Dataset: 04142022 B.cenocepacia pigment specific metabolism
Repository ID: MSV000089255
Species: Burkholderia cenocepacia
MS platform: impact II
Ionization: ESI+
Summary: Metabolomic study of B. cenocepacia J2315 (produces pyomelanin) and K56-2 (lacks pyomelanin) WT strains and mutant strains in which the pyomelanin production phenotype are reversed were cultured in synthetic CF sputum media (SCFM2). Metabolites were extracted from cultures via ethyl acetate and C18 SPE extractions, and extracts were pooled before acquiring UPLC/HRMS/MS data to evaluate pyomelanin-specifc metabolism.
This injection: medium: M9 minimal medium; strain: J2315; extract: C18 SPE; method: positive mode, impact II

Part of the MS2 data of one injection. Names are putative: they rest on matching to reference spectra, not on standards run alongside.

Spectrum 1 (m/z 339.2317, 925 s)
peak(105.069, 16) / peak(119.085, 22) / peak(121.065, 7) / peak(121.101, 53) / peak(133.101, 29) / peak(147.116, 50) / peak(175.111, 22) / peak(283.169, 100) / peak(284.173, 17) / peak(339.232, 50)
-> The ion is C23H31O2+.
Fragment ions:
- 105.069 = C8H9+
- 119.085 = C9H11+
- 121.065 = C8H9O+
- 121.101 = C9H13+
- 133.101 = C10H13+
- 147.116 = C11H15+
- 175.111 = C12H15O+
- 283.169 = C19H23O2+ (C4H8 lost)
- 339.232 = precursor

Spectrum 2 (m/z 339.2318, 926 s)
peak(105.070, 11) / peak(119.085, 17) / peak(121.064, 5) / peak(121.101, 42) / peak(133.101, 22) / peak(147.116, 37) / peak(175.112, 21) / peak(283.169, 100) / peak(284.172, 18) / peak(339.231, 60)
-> The ion is C23H31O2+.
Fragment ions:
- 105.070 = C8H9+
- 119.085 = C9H11+
- 121.064 = C8H9O+
- 121.101 = C9H13+
- 133.101 = C10H13+
- 147.116 = C11H15+
- 175.112 = C12H15O+
- 283.169 = C19H23O2+ (C4H8 lost)
- 339.231 = precursor

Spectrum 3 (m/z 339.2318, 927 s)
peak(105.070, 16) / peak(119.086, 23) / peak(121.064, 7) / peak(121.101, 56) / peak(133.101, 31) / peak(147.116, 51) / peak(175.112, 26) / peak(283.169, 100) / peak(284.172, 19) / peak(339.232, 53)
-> The ion is C23H31O2+.
Fragment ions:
- 105.070 = C8H9+
- 119.086 = C9H11+
- 121.064 = C8H9O+
- 121.101 = C9H13+
- 133.101 = C10H13+
- 147.116 = C11H15+
- 175.112 = C12H15O+
- 283.169 = C19H23O2+ (C4H8 lost)
- 339.232 = precursor

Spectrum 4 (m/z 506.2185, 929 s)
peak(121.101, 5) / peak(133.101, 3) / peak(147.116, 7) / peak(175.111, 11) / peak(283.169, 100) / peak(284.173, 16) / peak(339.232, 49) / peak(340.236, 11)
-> Unknown.

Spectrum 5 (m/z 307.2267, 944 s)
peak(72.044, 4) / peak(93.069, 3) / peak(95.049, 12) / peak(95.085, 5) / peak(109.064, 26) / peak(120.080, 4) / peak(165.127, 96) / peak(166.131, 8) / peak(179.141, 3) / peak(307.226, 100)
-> The ion is C19H31O3+.
Fragment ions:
- 95.049 = C6H7O+
- 95.085 = C7H11+
- 109.064 = C7H9O+
- 165.127 = C11H17O+
- 307.226 = precursor

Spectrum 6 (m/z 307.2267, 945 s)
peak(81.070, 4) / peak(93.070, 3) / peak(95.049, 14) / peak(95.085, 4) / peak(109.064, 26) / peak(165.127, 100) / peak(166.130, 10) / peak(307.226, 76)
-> The ion is C19H31O3+.
Fragment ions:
- 95.049 = C6H7O+
- 95.085 = C7H11+
- 109.064 = C7H9O+
- 165.127 = C11H17O+
- 307.226 = precursor

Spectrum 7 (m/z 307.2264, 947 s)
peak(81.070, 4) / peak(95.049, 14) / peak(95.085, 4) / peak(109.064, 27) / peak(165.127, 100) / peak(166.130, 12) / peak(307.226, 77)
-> The ion is C19H31O3+.
Fragment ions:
- 95.049 = C6H7O+
- 109.064 = C7H9O+
- 165.127 = C11H17O+
- 307.226 = precursor

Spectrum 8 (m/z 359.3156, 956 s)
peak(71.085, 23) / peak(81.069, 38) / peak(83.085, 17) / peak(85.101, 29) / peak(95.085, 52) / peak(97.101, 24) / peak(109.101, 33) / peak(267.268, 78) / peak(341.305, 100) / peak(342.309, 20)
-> Level 3: C21H42O4 | [M+H]+ | MG 18:0 or isomer. Branching and the place of the chain on the backbone are not determined.
Fragment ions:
- 71.085 = C5H11+
- 81.069 = C6H9+
- 83.085 = C6H11+
- 85.101 = C6H13+
- 95.085 = C7H11+
- 97.101 = C7H13+
- 109.101 = C8H13+
- 267.268 = C18H35O+ (C3H8O3 lost)
- 341.305 = C21H41O3+ (H2O lost)

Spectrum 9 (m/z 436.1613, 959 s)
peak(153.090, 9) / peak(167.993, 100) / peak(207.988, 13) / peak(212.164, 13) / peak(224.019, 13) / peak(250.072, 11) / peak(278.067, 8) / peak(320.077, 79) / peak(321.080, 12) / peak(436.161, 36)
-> Unknown.

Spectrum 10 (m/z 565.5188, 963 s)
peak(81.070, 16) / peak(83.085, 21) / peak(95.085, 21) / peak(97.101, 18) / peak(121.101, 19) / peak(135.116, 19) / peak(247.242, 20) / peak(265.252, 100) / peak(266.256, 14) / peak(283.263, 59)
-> Level 3: related to DG 36:2, with -C3H4O (-56.0262 Da). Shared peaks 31, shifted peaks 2. So [M+H]+ of C36H68O4. The formula is firmer than the structure.
Fragment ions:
- 81.070 = C6H9+
- 83.085 = C6H11+
- 95.085 = C7H11+
- 97.101 = C7H13+
- 121.101 = C9H13+
- 135.116 = C10H15+
- 247.242 = C18H31+
- 265.252 = C18H33O+
- 283.263 = C18H35O2+

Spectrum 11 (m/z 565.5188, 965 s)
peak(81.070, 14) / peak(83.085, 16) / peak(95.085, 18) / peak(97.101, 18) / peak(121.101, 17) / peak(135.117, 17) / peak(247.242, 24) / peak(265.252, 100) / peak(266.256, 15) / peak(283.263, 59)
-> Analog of DG 36:2; mass difference -56.0262, -C3H4O. (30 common, 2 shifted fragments) That gives C36H68O4 ([M+H]+). Treat the relationship as a lead only.
Fragment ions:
- 81.070 = C6H9+
- 83.085 = C6H11+
- 95.085 = C7H11+
- 97.101 = C7H13+
- 121.101 = C9H13+
- 135.117 = C10H15+
- 247.242 = C18H31+
- 265.252 = C18H33O+
- 283.263 = C18H35O2+

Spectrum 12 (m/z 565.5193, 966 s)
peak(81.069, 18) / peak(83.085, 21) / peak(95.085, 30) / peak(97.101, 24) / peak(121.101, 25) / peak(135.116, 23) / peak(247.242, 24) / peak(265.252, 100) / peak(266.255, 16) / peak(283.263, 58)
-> The ion is C36H69O4+.
Fragment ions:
- 81.069 = C6H9+
- 83.085 = C6H11+
- 95.085 = C7H11+
- 97.101 = C7H13+
- 121.101 = C9H13+
- 135.116 = C10H15+
- 247.242 = C18H31+
- 265.252 = C18H33O+
- 283.263 = C18H35O2+

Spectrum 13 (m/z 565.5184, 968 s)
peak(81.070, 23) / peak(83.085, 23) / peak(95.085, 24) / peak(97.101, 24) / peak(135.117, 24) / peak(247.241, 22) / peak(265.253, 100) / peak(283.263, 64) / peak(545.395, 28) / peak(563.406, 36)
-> The ion is C36H69O4+.
Fragment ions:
- 81.070 = C6H9+
- 83.085 = C6H11+
- 95.085 = C7H11+
- 97.101 = C7H13+
- 135.117 = C10H15+
- 247.241 = C18H31+
- 265.253 = C18H33O+
- 283.263 = C18H35O2+

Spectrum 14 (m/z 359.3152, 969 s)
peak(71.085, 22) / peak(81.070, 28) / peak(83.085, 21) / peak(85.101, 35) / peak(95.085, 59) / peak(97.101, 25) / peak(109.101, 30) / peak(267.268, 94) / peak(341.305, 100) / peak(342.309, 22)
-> Lipid MG 18:0 (C21H42O4, [M+H]+), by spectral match.
Fragment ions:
- 71.085 = C5H11+
- 81.070 = C6H9+
- 83.085 = C6H11+
- 85.101 = C6H13+
- 95.085 = C7H11+
- 97.101 = C7H13+
- 109.101 = C8H13+
- 267.268 = C18H35O+ (C3H8O3 lost)
- 341.305 = C21H41O3+ (H2O lost)

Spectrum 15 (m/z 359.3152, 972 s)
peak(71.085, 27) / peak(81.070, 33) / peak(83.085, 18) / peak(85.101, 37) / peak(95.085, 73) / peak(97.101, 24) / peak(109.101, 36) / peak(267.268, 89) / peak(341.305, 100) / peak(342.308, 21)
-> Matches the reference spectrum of MG 18:0: C21H42O4, ion [M+H]+. Branching and the place of the chain on the backbone are not determined.
Fragment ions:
- 71.085 = C5H11+
- 81.070 = C6H9+
- 83.085 = C6H11+
- 85.101 = C6H13+
- 95.085 = C7H11+
- 97.101 = C7H13+
- 109.101 = C8H13+
- 267.268 = C18H35O+ (C3H8O3 lost)
- 341.305 = C21H41O3+ (H2O lost)

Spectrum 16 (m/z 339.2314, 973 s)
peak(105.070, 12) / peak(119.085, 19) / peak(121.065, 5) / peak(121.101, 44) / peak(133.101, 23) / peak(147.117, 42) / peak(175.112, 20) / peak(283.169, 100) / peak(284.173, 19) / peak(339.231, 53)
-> The ion is C23H31O2+.
Fragment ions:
- 105.070 = C8H9+
- 119.085 = C9H11+
- 121.065 = C8H9O+
- 121.101 = C9H13+
- 133.101 = C10H13+
- 147.117 = C11H15+
- 175.112 = C12H15O+
- 283.169 = C19H23O2+ (C4H8 lost)
- 339.231 = precursor

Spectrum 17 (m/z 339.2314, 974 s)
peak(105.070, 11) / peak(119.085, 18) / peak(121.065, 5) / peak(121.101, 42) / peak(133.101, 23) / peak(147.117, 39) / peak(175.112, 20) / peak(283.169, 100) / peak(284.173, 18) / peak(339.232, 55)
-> The ion is C23H31O2+.
Fragment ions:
- 105.070 = C8H9+
- 119.085 = C9H11+
- 121.065 = C8H9O+
- 121.101 = C9H13+
- 133.101 = C10H13+
- 147.117 = C11H15+
- 175.112 = C12H15O+
- 283.169 = C19H23O2+ (C4H8 lost)
- 339.232 = precursor

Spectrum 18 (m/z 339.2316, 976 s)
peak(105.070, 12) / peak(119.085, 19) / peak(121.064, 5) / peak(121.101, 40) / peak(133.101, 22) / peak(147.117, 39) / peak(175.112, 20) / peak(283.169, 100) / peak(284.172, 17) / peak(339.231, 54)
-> The ion is C23H31O2+.
Fragment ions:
- 105.070 = C8H9+
- 119.085 = C9H11+
- 121.064 = C8H9O+
- 121.101 = C9H13+
- 133.101 = C10H13+
- 147.117 = C11H15+
- 175.112 = C12H15O+
- 283.169 = C19H23O2+ (C4H8 lost)
- 339.231 = precursor

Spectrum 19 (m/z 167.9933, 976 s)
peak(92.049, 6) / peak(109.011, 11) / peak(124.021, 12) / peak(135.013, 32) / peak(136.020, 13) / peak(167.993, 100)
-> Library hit: 2-Mercaptobenzothiazole; C7H5NS2; [M+H]+; c1cccc2nc(S)sc12.
Fragment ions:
- 92.049 = C6H6N+ (CS2 lost)
- 109.011 = C6H5S+ (CHNS lost)
- 124.021 = C6H6NS+ (CS lost)
- 135.013 = C7H5NS+•
- 136.020 = C7H6NS+ (S lost)
- 167.993 = precursor

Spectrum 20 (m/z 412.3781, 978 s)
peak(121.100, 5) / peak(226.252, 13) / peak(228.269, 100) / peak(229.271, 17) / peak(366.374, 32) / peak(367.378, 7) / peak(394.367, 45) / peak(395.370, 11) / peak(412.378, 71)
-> Likely formula C25H49NO3 ([M+H]+, ion C25H50NO3+).
Candidates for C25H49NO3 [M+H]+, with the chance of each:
- CCCCCCCCCCCCCCCNC(=O)CCCCCCCCC(=O)O (in silico), p=0.20
- none of these, p=0.80
Fragment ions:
- 121.100 = C9H13+
- 226.252 = C15H32N+
- 228.269 = C15H34N+
- 366.374 = C24H48NO+ (CH2O2 lost)
- 394.367 = C25H48NO2+ (H2O lost)
- 412.378 = precursor

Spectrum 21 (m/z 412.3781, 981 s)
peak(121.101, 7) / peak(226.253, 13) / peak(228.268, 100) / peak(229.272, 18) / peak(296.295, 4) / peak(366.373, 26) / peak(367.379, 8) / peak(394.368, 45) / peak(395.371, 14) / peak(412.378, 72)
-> Likely formula C25H49NO3 ([M+H]+, ion C25H50NO3+).
Candidates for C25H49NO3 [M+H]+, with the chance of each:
- CCCCCCCCCCCCCCCNC(=O)CCCCCCCCC(=O)O (in silico), p=0.20
- none of these, p=0.80
Fragment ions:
- 121.101 = C9H13+
- 226.253 = C15H32N+
- 228.268 = C15H34N+
- 366.373 = C24H48NO+ (CH2O2 lost)
- 394.368 = C25H48NO2+ (H2O lost)
- 412.378 = precursor

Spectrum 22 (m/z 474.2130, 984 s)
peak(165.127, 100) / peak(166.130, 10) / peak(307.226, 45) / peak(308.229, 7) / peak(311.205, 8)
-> Unknown.

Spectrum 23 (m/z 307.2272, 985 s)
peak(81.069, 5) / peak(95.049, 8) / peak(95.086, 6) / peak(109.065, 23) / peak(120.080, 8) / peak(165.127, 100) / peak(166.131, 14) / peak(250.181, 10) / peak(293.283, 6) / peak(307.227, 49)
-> The ion is C19H31O3+.
Candidates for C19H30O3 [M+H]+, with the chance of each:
- 9-(3-methyl-5-pentylfuran-2-yl)non-8-enoic acid, CCCCCc1cc(C)c(C=CCCCCCCC(=O)O)o1, p=0.26
- none of these, p=0.74
Fragment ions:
- 81.069 = C6H9+
- 95.049 = C6H7O+
- 95.086 = C7H11+
- 109.065 = C7H9O+
- 165.127 = C11H17O+
- 307.227 = precursor

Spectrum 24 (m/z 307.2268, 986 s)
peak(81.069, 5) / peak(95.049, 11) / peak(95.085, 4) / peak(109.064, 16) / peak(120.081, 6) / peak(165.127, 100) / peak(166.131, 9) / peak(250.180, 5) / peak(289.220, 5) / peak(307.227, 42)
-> The ion is C19H31O3+.
Candidates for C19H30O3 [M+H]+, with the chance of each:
- 9-(3-methyl-5-pentylfuran-2-yl)non-8-enoic acid, CCCCCc1cc(C)c(C=CCCCCCCC(=O)O)o1, p=0.26
- none of these, p=0.74
Fragment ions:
- 81.069 = C6H9+
- 95.049 = C6H7O+
- 109.064 = C7H9O+
- 165.127 = C11H17O+
- 307.227 = precursor

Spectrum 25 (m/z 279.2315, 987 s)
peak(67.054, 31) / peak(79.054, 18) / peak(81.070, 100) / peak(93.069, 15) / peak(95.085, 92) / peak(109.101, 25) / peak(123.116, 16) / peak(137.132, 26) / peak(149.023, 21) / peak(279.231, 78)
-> The ion is C18H31O2+.
Fragment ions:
- 67.054 = C5H7+
- 79.054 = C6H7+
- 81.070 = C6H9+
- 93.069 = C7H9+
- 95.085 = C7H11+
- 109.101 = C8H13+
- 123.116 = C9H15+
- 137.132 = C10H17+
- 279.231 = precursor

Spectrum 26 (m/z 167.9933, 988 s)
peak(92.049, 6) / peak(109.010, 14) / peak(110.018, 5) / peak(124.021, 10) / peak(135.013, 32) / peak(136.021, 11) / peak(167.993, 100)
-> [M+H]+ of 2-Mercaptobenzothiazole (C7H5NS2); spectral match. Sc1nc2ccccc2s1.
Fragment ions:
- 92.049 = C6H6N+ (CS2 lost)
- 109.010 = C6H5S+ (CHNS lost)
- 110.018 = C6H6S+•
- 124.021 = C6H6NS+ (CS lost)
- 135.013 = C7H5NS+•
- 136.021 = C7H6NS+ (S lost)
- 167.993 = precursor

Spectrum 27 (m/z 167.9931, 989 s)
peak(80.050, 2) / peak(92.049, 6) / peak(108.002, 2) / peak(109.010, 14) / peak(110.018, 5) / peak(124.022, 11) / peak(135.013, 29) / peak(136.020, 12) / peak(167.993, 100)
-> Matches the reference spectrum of 2-Mercaptobenzothiazole. Formula C7H5NS2, ion [M+H]+, structure Sc1nc2ccccc2s1.
Fragment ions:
- 92.049 = C6H6N+ (CS2 lost)
- 109.010 = C6H5S+ (CHNS lost)
- 110.018 = C6H6S+•
- 124.022 = C6H6NS+ (CS lost)
- 135.013 = C7H5NS+•
- 136.020 = C7H6NS+ (S lost)
- 167.993 = precursor

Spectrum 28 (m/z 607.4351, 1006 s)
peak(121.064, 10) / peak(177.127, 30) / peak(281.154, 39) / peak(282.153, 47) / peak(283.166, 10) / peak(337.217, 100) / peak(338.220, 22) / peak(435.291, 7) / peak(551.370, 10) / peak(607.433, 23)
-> Unknown.

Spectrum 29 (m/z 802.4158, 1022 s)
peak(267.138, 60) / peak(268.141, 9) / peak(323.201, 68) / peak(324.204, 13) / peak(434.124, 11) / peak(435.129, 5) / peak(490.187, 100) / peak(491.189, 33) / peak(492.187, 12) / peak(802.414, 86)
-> No confident match or formula.

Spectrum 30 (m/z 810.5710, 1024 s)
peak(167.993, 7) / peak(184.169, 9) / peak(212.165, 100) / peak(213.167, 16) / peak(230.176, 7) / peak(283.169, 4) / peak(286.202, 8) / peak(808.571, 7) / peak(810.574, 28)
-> No annotation.

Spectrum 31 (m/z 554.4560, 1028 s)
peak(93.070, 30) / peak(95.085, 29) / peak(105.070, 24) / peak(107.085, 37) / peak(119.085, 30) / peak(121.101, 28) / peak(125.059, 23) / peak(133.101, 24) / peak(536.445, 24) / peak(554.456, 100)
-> The ion is C36H60NO3+.
Fragment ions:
- 93.070 = C7H9+
- 95.085 = C7H11+
- 105.070 = C8H9+
- 107.085 = C8H11+
- 119.085 = C9H11+
- 121.101 = C9H13+
- 125.059 = C7H9O2+
- 133.101 = C10H13+
- 536.445 = C36H58NO2+ (H2O lost)
- 554.456 = precursor

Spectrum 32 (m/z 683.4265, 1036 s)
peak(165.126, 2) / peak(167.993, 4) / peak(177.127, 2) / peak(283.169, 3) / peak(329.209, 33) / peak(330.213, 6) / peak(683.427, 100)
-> No annotation.

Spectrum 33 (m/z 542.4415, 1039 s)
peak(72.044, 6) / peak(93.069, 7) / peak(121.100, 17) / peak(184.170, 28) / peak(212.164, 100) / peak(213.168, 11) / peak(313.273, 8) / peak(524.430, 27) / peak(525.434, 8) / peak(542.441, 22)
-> Best formula C31H59NO6 as [M+H]+; not identified further.
Fragment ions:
- 72.044 = C3H6NO+
- 93.069 = C7H9+
- 121.100 = C9H13+
- 184.170 = C11H22NO+
- 212.164 = C12H22NO2+
- 313.273 = C19H37O3+
- 524.430 = C31H58NO5+ (H2O lost)
- 542.441 = precursor

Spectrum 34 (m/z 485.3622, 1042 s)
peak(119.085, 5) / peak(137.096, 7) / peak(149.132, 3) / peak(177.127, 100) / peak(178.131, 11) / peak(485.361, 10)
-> Formula only (level 4): ion C31H49O4+; adduct uncertain.
Fragment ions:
- 119.085 = C9H11+
- 137.096 = C9H13O+
- 177.127 = C12H17O+
- 485.361 = precursor

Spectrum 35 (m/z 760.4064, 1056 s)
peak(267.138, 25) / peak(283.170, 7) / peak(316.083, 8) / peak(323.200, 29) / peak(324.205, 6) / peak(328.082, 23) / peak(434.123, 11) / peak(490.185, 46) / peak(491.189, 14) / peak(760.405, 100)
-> No confident match or formula.

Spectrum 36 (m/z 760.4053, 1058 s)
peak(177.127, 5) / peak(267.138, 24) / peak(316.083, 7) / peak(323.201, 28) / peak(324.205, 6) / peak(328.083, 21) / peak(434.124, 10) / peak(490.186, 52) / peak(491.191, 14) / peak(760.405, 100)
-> No confident match or formula.

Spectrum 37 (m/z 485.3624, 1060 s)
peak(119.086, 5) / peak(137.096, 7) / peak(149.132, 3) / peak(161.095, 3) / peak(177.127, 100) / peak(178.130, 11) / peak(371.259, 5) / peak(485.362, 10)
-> No annotation.

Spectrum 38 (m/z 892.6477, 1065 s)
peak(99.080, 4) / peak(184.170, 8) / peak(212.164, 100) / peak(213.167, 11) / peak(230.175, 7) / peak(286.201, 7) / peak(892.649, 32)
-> Not annotated.
